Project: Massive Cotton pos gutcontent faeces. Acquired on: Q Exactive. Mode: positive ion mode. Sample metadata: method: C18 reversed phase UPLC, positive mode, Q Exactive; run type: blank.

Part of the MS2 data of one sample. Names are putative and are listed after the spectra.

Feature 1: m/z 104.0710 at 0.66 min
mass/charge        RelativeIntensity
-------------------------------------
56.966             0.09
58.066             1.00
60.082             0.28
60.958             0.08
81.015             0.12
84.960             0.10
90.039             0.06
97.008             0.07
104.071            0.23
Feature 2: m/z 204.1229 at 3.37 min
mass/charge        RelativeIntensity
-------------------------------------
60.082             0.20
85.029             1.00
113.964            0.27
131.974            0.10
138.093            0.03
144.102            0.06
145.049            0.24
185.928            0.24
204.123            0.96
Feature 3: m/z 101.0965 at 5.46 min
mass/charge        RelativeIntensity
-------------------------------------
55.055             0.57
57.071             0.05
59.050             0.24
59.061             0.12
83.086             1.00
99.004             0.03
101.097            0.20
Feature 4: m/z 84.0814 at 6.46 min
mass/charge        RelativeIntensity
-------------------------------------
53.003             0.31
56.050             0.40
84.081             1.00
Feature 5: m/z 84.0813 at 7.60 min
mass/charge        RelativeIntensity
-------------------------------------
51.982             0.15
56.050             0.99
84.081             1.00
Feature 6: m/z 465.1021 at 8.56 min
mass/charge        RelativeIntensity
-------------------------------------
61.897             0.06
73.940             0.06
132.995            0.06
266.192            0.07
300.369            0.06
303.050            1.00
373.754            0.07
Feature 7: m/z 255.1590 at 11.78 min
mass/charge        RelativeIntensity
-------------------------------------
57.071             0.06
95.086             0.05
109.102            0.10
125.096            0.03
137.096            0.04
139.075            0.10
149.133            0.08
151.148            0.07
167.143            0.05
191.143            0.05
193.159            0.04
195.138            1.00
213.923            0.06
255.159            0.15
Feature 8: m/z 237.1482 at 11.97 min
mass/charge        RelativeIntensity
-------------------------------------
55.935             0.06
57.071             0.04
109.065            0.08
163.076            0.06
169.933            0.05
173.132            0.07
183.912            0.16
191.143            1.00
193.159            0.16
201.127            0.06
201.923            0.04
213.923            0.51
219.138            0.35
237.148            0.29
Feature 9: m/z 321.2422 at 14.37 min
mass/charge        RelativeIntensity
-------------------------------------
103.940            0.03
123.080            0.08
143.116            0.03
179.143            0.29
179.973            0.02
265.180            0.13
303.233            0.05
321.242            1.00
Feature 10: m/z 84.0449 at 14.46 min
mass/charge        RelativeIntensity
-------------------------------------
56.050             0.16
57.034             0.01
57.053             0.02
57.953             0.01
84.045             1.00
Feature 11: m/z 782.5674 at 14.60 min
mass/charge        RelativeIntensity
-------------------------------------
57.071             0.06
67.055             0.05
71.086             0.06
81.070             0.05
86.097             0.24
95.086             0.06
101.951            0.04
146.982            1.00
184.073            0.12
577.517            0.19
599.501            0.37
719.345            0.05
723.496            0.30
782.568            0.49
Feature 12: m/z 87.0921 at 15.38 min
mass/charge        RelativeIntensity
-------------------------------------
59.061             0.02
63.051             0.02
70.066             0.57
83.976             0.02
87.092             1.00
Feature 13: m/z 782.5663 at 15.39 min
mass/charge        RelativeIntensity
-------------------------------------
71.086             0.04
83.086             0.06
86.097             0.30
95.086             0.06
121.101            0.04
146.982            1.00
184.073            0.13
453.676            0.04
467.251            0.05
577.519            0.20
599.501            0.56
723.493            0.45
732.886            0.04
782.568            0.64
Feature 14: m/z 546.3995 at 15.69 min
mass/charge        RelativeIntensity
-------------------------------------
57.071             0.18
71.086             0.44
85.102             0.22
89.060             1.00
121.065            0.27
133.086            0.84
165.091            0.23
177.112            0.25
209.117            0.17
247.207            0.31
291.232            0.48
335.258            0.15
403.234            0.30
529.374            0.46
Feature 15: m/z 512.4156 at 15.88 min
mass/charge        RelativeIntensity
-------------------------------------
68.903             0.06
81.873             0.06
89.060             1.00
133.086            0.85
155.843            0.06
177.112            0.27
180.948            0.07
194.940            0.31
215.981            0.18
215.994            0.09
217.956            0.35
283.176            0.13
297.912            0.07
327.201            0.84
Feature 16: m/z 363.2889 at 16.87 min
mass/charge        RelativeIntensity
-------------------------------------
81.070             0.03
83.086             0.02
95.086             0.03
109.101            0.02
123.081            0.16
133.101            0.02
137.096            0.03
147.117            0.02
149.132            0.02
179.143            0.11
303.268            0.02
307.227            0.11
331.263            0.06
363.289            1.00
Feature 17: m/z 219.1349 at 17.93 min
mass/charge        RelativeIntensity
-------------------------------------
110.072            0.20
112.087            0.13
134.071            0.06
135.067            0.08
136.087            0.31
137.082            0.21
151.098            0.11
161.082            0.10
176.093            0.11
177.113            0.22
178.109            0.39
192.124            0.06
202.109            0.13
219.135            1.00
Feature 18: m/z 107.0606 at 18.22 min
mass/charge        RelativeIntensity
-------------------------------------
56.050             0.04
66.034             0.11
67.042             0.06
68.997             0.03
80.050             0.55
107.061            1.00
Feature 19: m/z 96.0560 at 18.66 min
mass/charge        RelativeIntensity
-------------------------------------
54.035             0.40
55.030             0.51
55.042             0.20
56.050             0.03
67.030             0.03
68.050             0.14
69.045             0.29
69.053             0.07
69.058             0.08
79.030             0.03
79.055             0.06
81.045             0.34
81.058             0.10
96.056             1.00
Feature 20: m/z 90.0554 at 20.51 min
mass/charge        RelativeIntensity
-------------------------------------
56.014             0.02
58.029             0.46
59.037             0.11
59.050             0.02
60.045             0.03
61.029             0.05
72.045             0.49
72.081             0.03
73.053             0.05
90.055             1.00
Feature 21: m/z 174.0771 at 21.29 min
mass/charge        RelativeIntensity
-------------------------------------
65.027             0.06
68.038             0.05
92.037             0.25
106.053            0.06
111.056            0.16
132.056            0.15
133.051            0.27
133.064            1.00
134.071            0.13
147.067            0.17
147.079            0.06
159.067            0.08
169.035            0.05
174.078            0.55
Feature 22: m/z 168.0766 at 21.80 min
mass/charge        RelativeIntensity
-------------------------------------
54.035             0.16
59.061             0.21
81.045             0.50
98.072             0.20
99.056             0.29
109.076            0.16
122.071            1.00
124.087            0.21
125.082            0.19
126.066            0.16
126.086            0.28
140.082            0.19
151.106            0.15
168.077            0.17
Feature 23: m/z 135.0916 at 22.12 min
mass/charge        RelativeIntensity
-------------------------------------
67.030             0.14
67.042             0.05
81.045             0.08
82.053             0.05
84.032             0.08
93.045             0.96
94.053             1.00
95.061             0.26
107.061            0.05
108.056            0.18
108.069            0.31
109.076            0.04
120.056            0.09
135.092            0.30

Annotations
1 (104.0710): C4H10NO2+; most likely C4H9NO2 as [M+H]+. No structure assigned. Class: Carboxylic acids and derivatives.
Peak formulas, by exact mass: 58.066: C3H8N+; 60.082: C3H10N+; 104.071: precursor
Structure candidates for C4H9NO2 [M+H]+, most likely first: 2-aminobutyric acid, CCC(N)C(=O)O, p=0.20; Dimethylglycine, CN(C)CC(=O)O, p=0.04; N-Ethylglycine, CCNCC(=O)O, p=0.04; other, p=0.72
2 (204.1229): Ion formula C9H18NO4+; adduct and structure open. Class: Carboxylic acids and derivatives.
Peak formulas, by exact mass: 60.082: C3H10N+; 85.029: C4H5O2+; 144.102: C7H14NO2+; 145.049: C6H9O4+; 204.123: precursor
3 (101.0965): C6H13O+; most likely C6H12O as [M+H]+. No structure assigned.
Peak formulas, by exact mass: 55.055: C4H7+; 57.071: C4H9+; 59.050: C3H7O+; 83.086: C6H11+; 101.097: precursor
Structure candidates for C6H12O [M+H]+, most likely first: Ethyl isopropyl ketone, CCC(=O)C(C)C, p=0.12; Methyl isobutyl ketone, CC(=O)CC(C)C, p=0.03; other, p=0.85
4 (84.0814): Ion formula C5H10N+; adduct and structure open.
Peak formulas, by exact mass: 56.050: C3H6N+; 84.081: precursor
Structure candidates for C5H11NO [M+H-H2O]+, most likely first: Isovaleramide, CC(C)CC(N)=O, p=0.20; N-Butylformamide, CCCCNC=O, p=0.05; other, p=0.75
5 (84.0813): Ion formula C5H10N+; adduct and structure open.
Peak formulas, by exact mass: 56.050: C3H6N+; 84.081: precursor
6 (465.1021): Ion formula C21H21O12+; adduct and structure open. Class: Flavonoids.
Peak formulas, by exact mass: 303.050: C15H11O7+
7 (255.1590): Ion formula C14H23O4+; adduct and structure open.
Peak formulas, by exact mass: 57.071: C4H9+; 95.086: C7H11+; 109.102: C8H13+; 139.075: C8H11O2+; 149.133: C11H17+; 151.148: C11H19+; 167.143: C11H19O+; 191.143: C13H19O+; 195.138: C12H19O2+; 255.159: precursor
8 (237.1482): C14H21O3+; most likely C14H20O3 as [M+H]+. No structure assigned.
Peak formulas, by exact mass: 57.071: C4H9+; 109.065: C7H9O+; 163.076: C10H11O2+; 173.132: C13H17+; 191.143: C13H19O+; 193.159: C13H21O+; 201.127: C14H17O+; 219.138: C14H19O2+; 237.148: precursor
9 (321.2422): Ion formula C20H33O3+; adduct and structure open.
Peak formulas, by exact mass: 123.080: C8H11O+; 179.143: C12H19O+; 265.180: C16H25O3+; 303.233: C20H31O2+; 321.242: precursor
10 (84.0449): Ion formula C4H6NO+; adduct and structure open.
Peak formulas, by exact mass: 56.050: C3H6N+; 57.034: C3H5O+; 84.045: precursor
11 (782.5674): Best ion formula, uncertain: C42H82NNaO8P+. Class: Glycerophospholipids.
Peak formulas, by exact mass: 57.071: C4H9+; 67.055: C5H7+; 71.086: C5H11+; 81.070: C6H9+; 86.097: C5H12N+; 95.086: C7H11+; 146.982: C2H5NaO4P+; 577.517: C35H70NaO4+; 599.501: C37H68NaO4+; 723.496: C39H73NaO8P+; 782.568: precursor
12 (87.0921): C4H11N2+; most likely C4H10N2 as [M+H]+. No structure assigned.
Peak formulas, by exact mass: 70.066: C4H8N+; 87.092: precursor
Structure candidates for C4H10N2 [M+H]+, most likely first: Piperazine, C1CNCCN1, p=0.32; pyrrolidin-3-amine, NC1CCNC1, p=0.20; other, p=0.48
13 (782.5663): Best ion formula, uncertain: C42H82NNaO8P+. Class: Glycerophospholipids.
Peak formulas, by exact mass: 71.086: C5H11+; 83.086: C6H11+; 86.097: C5H12N+; 95.086: C7H11+; 146.982: C2H5NaO4P+; 599.501: C37H68NaO4+; 723.493: C39H73NaO8P+; 782.568: precursor
14 (546.3995): Ion formula C29H56NO8+; adduct and structure open. Class: Phenol ethers.
Peak formulas, by exact mass: 57.071: C4H9+; 71.086: C5H11+; 85.102: C6H13+; 121.065: C8H9O+; 165.091: C10H13O2+; 209.117: C12H17O3+; 247.207: C17H27O+; 291.232: C19H31O2+; 403.234: C20H35O8+; 529.374: C29H53O8+
15 (512.4156): C26H58NO8+; most likely C26H54O8 as [M+NH4]+. No structure assigned. Class: Organooxygen compounds.
Peak formulas, by exact mass: 89.060: C4H9O2+; 133.086: C6H13O3+; 177.112: C8H17O4+; 283.176: C12H27O7+; 327.201: C14H31O8+
Structure candidates for C26H54O8 [M+NH4]+, most likely first: Dodecylheptaglycol, CCCCCCCCCCCCOCCOCCOCCOCCOCCOCCOCCO, p=0.30; CCCCCCCCCCC(C)OCCOCCOCCOCCOCCOCCOCCO (in silico), p=0.05; other, p=0.65
16 (363.2889): Ion formula C23H39O3+; adduct and structure open.
Peak formulas, by exact mass: 81.070: C6H9+; 83.086: C6H11+; 95.086: C7H11+; 109.101: C8H13+; 123.081: C8H11O+; 133.101: C10H13+; 137.096: C9H13O+; 147.117: C11H15+; 149.132: C11H17+; 179.143: C12H19O+; 303.268: C21H35O+; 307.227: C19H31O3+; 331.263: C22H35O2+; 363.289: precursor
17 (219.1349): Ion formula C10H15N6+; adduct and structure open.
Peak formulas, by exact mass: 110.072: C5H8N3+; 112.087: C5H10N3+; 134.071: C7H8N3+; 135.067: C6H7N4+; 136.087: C7H10N3+; 137.082: C6H9N4+; 151.098: C7H11N4+; 161.082: C8H9N4+; 176.093: C8H10N5+; 178.109: C8H12N5+; 192.124: C9H14N5+; 202.109: C10H12N5+; 219.135: precursor
18 (107.0606): Ion formula C6H7N2+; adduct and structure open.
Peak formulas, by exact mass: 66.034: C4H4N+; 80.050: C5H6N+; 107.061: precursor
19 (96.0560): Best ion formula, uncertain: C4H6N3+.
Peak formulas, by exact mass: 54.035: C3H4N+; 55.030: C2H3N2+; 56.050: C3H6N+; 67.030: C3H3N2+; 69.045: C3H5N2+; 79.030: C4H3N2+; 96.056: precursor
20 (90.0554): C3H8NO2+; most likely C3H7NO2 as [M+H]+. No structure assigned.
Peak formulas, by exact mass: 58.029: C2H4NO+; 60.045: C2H6NO+; 61.029: C2H5O2+; 72.045: C3H6NO+; 90.055: precursor
Structure candidates for C3H7NO2 [M+H]+, most likely first: Alanine, CC(N)C(=O)O, p=0.22; methoxyacetamide, COCC(N)=O, p=0.03; 2-aminocyclopropane-1,1-diol, NC1CC1(O)O, p=0.03; other, p=0.72
21 (174.0771): Ion formula C8H8N5+; adduct and structure open.
Peak formulas, by exact mass: 92.037: C5H4N2+•; 132.056: C7H6N3+; 133.051: C6H5N4+; 133.064: C7H7N3+•; 134.071: C7H8N3+; 147.067: C7H7N4+; 174.078: precursor
22 (168.0766): C7H10N3O2+; most likely C7H9N3O2 as [M+H]+. No structure assigned.
Peak formulas, by exact mass: 54.035: C3H4N+; 59.061: C2H7N2+; 81.045: C4H5N2+; 98.072: C4H8N3+; 99.056: C4H7N2O+; 109.076: C6H9N2+; 122.071: C6H8N3+; 124.087: C6H10N3+; 126.066: C5H8N3O+; 140.082: C6H10N3O+; 168.077: precursor
Structure candidates for C7H9N3O2 [M+H]+, most likely first: 2-(4-amino-2-methylpyrimidin-5-yl)acetic acid, Cc1ncc(CC(=O)O)c(N)n1, p=0.17; Spinacine, O=C(O)C1Cc2[nH]cnc2CN1, p=0.05; other, p=0.78
23 (135.0916): Ion formula C8H11N2+; adduct and structure open.
Peak formulas, by exact mass: 67.030: C3H3N2+; 81.045: C4H5N2+; 93.045: C5H5N2+; 94.053: C5H6N2+•; 95.061: C5H7N2+; 107.061: C6H7N2+; 108.069: C6H8N2+•; 135.092: precursor
